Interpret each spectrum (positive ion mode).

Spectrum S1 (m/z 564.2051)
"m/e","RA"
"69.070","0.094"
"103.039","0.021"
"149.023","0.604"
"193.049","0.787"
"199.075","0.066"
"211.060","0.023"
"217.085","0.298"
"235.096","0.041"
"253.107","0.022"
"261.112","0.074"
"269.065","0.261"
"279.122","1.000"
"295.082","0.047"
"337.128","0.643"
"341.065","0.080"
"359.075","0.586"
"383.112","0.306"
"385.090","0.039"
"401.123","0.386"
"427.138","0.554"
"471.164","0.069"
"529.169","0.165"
Ion C27H34NO12+, likely [M+NH4]+ of C27H30O12; structure open. Eluted at 14.5 min.
Peaks:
  69.070: C5H9+
  149.023: C8H5O3+
  193.049: C10H9O4+
  199.075: C13H11O2+
  217.085: C13H13O3+
  235.096: C13H15O4+
  261.112: C15H17O4+
  269.065: C12H13O7+
  279.122: C15H19O5+
  337.128: C17H21O7+
  341.065: C18H13O7+
  359.075: C18H15O8+
  383.112: C21H19O7+
  401.123: C21H21O8+
  427.138: C23H23O8+
  471.164: C25H27O9+
  529.169: C27H29O11+

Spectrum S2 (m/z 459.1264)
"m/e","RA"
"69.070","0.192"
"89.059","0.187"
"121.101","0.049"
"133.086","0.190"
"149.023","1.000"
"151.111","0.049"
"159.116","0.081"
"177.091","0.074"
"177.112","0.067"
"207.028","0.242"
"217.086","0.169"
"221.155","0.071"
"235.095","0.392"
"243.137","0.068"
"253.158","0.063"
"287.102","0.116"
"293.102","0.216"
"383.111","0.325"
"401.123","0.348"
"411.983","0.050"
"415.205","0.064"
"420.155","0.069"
Ion C23H23O10+, likely [M+H]+ of C23H22O10; structure open. Likely class: Benzene and substituted derivatives. Eluted at 14.5 min.
Peaks:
  69.070: C5H9+
  89.059: C4H9O2+
  121.101: C9H13+
  133.086: C6H13O3+
  149.023: C8H5O3+
  151.111: C10H15O+
  159.116: C12H15+
  177.091: C11H13O2+
  207.028: C10H7O5+
  217.086: C13H13O3+
  235.095: C13H15O4+
  243.137: C16H19O2+
  293.102: C15H17O6+
  383.111: C21H19O7+
  401.123: C21H21O8+

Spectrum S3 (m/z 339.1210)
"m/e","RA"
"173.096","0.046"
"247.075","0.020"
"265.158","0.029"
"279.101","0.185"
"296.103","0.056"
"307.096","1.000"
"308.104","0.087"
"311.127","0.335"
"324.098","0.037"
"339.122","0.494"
Ion formula C20H19O5+; adduct and structure open. Eluted at 14.6 min.
Peaks:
  173.096: C12H13O+
  279.101: C18H15O3+
  307.096: C19H15O4+
  311.127: C19H19O4+
  339.122: C20H19O5+ precursor

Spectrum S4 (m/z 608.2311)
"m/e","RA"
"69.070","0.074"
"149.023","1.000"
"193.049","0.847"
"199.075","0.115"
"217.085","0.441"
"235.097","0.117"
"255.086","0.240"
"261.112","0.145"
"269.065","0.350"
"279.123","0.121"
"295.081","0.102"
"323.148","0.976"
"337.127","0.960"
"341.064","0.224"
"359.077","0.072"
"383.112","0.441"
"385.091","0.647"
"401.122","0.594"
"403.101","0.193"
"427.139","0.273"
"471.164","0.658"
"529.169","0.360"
Ion C29H38NO13+, likely [M+NH4]+ of C29H34O13; structure open. Eluted at 14.6 min.
Peaks:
  69.070: C5H9+
  149.023: C8H5O3+
  193.049: C10H9O4+
  199.075: C13H11O2+
  217.085: C13H13O3+
  235.097: C13H15O4+
  255.086: C12H15O6+
  261.112: C15H17O4+
  269.065: C12H13O7+
  279.123: C15H19O5+
  295.081: C14H15O7+
  323.148: C17H23O6+
  337.127: C17H21O7+
  341.064: C18H13O7+
  383.112: C21H19O7+
  385.091: C20H17O8+
  401.122: C21H21O8+
  403.101: C20H19O9+
  427.139: C23H23O8+
  471.164: C25H27O9+
  529.169: C27H29O11+

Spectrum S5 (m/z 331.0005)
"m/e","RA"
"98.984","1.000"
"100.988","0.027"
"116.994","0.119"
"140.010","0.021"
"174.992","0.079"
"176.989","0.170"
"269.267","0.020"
Not annotated. Eluted at 14.6 min.

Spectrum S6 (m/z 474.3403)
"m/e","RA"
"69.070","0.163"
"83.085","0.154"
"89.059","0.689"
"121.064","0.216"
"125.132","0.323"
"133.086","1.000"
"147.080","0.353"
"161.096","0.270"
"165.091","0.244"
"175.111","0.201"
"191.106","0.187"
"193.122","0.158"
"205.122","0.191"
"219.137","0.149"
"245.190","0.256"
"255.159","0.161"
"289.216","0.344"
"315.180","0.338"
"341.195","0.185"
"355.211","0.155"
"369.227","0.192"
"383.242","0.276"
Ion C25H48NO7+, likely [M+NH4]+ of C25H44O7; structure open. Likely class: Benzene and substituted derivatives. Eluted at 14.6 min.
Peaks:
  69.070: C5H9+
  83.085: C6H11+
  121.064: C8H9O+
  125.132: C9H17+
  147.080: C10H11O+
  161.096: C11H13O+
  165.091: C10H13O2+
  175.111: C12H15O+
  191.106: C12H15O2+
  193.122: C12H17O2+
  205.122: C13H17O2+
  219.137: C14H19O2+
  245.190: C17H25O+
  255.159: C14H23O4+
  315.180: C16H27O6+

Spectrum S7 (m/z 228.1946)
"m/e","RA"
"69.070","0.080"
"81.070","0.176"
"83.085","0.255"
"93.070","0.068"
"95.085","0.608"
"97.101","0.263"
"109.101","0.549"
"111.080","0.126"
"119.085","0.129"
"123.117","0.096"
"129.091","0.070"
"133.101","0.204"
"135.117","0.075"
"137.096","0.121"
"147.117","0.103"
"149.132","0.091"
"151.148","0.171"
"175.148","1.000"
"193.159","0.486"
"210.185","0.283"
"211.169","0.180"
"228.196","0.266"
Ion formula C13H26NO2+; adduct and structure open. Likely class: Fatty Acyls. Eluted at 14.6 min.
Peaks:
  69.070: C5H9+
  81.070: C6H9+
  83.085: C6H11+
  93.070: C7H9+
  95.085: C7H11+
  97.101: C7H13+
  109.101: C8H13+
  111.080: C7H11O+
  119.085: C9H11+
  123.117: C9H15+
  129.091: C7H13O2+
  133.101: C10H13+
  135.117: C10H15+
  147.117: C11H15+
  149.132: C11H17+
  151.148: C11H19+
  175.148: C13H19+
  193.159: C13H21O+
  210.185: C13H24NO+
  211.169: C13H23O2+
  228.196: C13H26NO2+ precursor

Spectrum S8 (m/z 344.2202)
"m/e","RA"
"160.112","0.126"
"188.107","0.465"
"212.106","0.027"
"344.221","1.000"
Ion C21H30NO3+, likely [M+H]+ of C21H29NO3; structure open. Eluted at 14.6 min.
Peaks:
  160.112: C11H14N+
  188.107: C12H14NO+
  212.106: C14H14NO+
  344.221: C21H30NO3+ precursor

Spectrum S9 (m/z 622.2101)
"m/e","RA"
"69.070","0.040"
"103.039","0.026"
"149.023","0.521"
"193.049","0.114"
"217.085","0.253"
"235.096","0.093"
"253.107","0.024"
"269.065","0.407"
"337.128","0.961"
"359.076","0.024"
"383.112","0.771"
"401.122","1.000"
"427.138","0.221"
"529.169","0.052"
Ion C29H36NO14+, likely [M+NH4]+ of C29H32O14; structure open. Eluted at 14.7 min.
Peaks:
  149.023: C8H5O3+
  193.049: C10H9O4+
  217.085: C13H13O3+
  235.096: C13H15O4+
  269.065: C12H13O7+
  337.128: C17H21O7+
  383.112: C21H19O7+
  401.122: C21H21O8+
  427.138: C23H23O8+
  529.169: C27H29O11+

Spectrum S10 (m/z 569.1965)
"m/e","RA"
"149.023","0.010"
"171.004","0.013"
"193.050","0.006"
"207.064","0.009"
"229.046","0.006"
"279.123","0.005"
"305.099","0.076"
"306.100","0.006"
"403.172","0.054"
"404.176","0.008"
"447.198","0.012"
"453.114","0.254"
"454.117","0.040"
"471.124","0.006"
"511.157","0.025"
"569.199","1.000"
Ion C28H34NaO11+, likely [M+Na]+ of C28H34O11; structure open. Likely class: Carboxylic acids and derivatives. Eluted at 14.7 min.
Peaks:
  149.023: C8H5O3+
  305.099: C14H18NaO6+
  403.172: C20H28NaO7+
  453.114: C22H22NaO9+
  569.199: C28H34NaO11+ precursor

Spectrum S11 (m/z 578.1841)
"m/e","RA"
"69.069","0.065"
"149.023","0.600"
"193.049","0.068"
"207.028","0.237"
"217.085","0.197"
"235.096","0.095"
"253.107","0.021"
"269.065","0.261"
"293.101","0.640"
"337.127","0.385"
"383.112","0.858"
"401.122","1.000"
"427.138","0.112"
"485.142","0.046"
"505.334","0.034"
Ion C27H32NO13+, likely [M+NH4]+ of C27H28O13; structure open. Eluted at 14.8 min.
Peaks:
  69.069: C5H9+
  149.023: C8H5O3+
  193.049: C10H9O4+
  207.028: C10H7O5+
  217.085: C13H13O3+
  235.096: C13H15O4+
  269.065: C12H13O7+
  293.101: C15H17O6+
  337.127: C17H21O7+
  383.112: C21H19O7+
  401.122: C21H21O8+
  427.138: C23H23O8+
  485.142: C25H25O10+

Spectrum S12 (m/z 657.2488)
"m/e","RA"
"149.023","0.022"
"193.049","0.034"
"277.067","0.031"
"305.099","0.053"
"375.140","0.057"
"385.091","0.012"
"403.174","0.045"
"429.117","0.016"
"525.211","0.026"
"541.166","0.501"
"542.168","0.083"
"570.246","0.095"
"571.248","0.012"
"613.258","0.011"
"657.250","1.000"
Ion C32H42NaO13+, likely [M+Na]+ of C32H42O13; structure open. Eluted at 14.8 min.
Peaks:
  149.023: C8H5O3+
  193.049: C10H9O4+
  277.067: C12H14NaO6+
  305.099: C14H18NaO6+
  375.140: C18H24NaO7+
  403.174: C22H27O7+
  525.211: C29H33O9+
  541.166: C26H30NaO11+
  570.246: C31H38O10+•
  657.250: C32H42NaO13+ precursor

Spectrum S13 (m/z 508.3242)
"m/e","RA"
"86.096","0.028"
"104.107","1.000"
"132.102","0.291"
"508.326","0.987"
Ion formula C28H46NO7+; adduct and structure open. Eluted at 14.9 min.
Peaks:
  104.107: C5H14NO+
  132.102: C6H14NO2+
  508.326: C28H46NO7+ precursor

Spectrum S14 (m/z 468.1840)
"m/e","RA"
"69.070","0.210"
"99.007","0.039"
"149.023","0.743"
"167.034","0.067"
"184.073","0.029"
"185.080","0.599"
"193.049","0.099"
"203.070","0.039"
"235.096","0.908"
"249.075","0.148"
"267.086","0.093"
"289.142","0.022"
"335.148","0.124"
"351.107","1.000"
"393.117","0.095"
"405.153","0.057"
Ion C22H30NO10+, likely [M+NH4]+ of C22H26O10; structure open. Likely class: Carboxylic acids and derivatives. Eluted at 14.9 min.
Peaks:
  69.070: C5H9+
  149.023: C8H5O3+
  167.034: C8H7O4+
  185.080: C9H13O4+
  193.049: C10H9O4+
  235.096: C13H15O4+
  249.075: C13H13O5+
  267.086: C13H15O6+
  335.148: C18H23O6+
  351.107: C17H19O8+
  393.117: C19H21O9+
  405.153: C21H25O8+

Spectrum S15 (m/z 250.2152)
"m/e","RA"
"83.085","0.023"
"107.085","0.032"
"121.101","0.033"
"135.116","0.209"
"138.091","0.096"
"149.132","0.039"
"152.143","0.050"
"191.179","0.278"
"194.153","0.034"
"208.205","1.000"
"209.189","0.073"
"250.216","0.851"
Ion formula C16H28NO+; adduct and structure open. Eluted at 15.0 min.
Peaks:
  135.116: C10H15+
  138.091: C8H12NO+
  152.143: C10H18N+
  191.179: C14H23+
  208.205: C14H26N+
  209.189: C14H25O+
  250.216: C16H28NO+ precursor

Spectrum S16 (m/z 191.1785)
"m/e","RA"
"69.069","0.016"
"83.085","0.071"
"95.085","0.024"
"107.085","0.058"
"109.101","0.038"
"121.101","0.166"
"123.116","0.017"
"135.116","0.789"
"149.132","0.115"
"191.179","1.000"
Ion formula C14H23+; adduct and structure open. Eluted at 15.0 min.
Peaks:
  83.085: C6H11+
  107.085: C8H11+
  109.101: C8H13+
  121.101: C9H13+
  135.116: C10H15+
  149.132: C11H17+
  191.179: C14H23+ precursor

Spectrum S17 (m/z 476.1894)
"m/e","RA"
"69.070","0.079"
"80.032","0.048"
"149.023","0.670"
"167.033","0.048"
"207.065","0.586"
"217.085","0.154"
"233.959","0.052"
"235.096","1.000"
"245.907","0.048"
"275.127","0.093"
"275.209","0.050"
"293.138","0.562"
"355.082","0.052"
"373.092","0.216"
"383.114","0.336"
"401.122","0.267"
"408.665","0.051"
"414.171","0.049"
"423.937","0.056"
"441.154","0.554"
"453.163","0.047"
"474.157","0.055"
Ion C24H30NO9+, likely [M+NH4]+ of C24H26O9; structure open. Eluted at 15.0 min.
Peaks:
  69.070: C5H9+
  149.023: C8H5O3+
  167.033: C8H7O4+
  207.065: C11H11O4+
  217.085: C13H13O3+
  235.096: C13H15O4+
  275.127: C16H19O4+
  293.138: C16H21O5+
  373.092: C19H17O8+
  401.122: C21H21O8+
  441.154: C24H25O8+

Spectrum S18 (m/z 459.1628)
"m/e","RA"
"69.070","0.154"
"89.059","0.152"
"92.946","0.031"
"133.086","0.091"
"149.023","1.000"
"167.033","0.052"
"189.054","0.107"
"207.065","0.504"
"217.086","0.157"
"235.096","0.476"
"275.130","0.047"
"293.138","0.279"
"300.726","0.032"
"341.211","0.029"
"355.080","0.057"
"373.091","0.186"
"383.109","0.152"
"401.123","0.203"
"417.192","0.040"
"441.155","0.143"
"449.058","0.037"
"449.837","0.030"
Ion C24H27O9+, likely [M+H]+ of C24H26O9; structure open. Eluted at 15.1 min.
Peaks:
  69.070: C5H9+
  89.059: C4H9O2+
  133.086: C6H13O3+
  149.023: C8H5O3+
  167.033: C8H7O4+
  189.054: C11H9O3+
  207.065: C11H11O4+
  217.086: C13H13O3+
  235.096: C13H15O4+
  293.138: C16H21O5+
  355.080: C19H15O7+
  373.091: C19H17O8+
  401.123: C21H21O8+
  441.155: C24H25O8+

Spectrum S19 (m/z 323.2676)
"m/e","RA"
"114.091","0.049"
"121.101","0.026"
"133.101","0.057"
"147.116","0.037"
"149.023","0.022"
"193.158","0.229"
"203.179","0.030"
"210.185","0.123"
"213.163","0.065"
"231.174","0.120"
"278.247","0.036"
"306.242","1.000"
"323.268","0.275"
Ion formula C19H35N2O2+; adduct and structure open. Eluted at 15.1 min.
Peaks:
  114.091: C6H12NO+
  133.101: C10H13+
  193.158: C13H21O+
  210.185: C13H24NO+
  213.163: C16H21+
  231.174: C16H23O+
  306.242: C19H32NO2+
  323.268: C19H35N2O2+ precursor

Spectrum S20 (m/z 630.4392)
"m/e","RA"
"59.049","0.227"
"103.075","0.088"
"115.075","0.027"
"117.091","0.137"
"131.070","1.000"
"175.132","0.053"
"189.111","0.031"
Ion C30H64NO12+, likely [M+NH4]+ of C30H60O12; structure open. Eluted at 15.1 min.
Ranked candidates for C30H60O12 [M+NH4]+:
  CC(O)COC(C)COC(C)COC(C)COC(C)COC(C)COC(C)COC(C)COC(C)COC(C)C(=O)O (in silico) (0.11)
  CC(O)COC(C)COC(C)COC(C)COC(C)COC(C)COC(C)COC(C)COC(C)COCCC(=O)O (0.04)
  not listed (0.85)
Peaks:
  59.049: C3H7O+
  103.075: C5H11O2+
  117.091: C6H13O2+
  131.070: C6H11O3+
  175.132: C9H19O3+

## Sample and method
Source given for the study: environmental samples
MS platform: LTQ Orbitrap Elite
Sample: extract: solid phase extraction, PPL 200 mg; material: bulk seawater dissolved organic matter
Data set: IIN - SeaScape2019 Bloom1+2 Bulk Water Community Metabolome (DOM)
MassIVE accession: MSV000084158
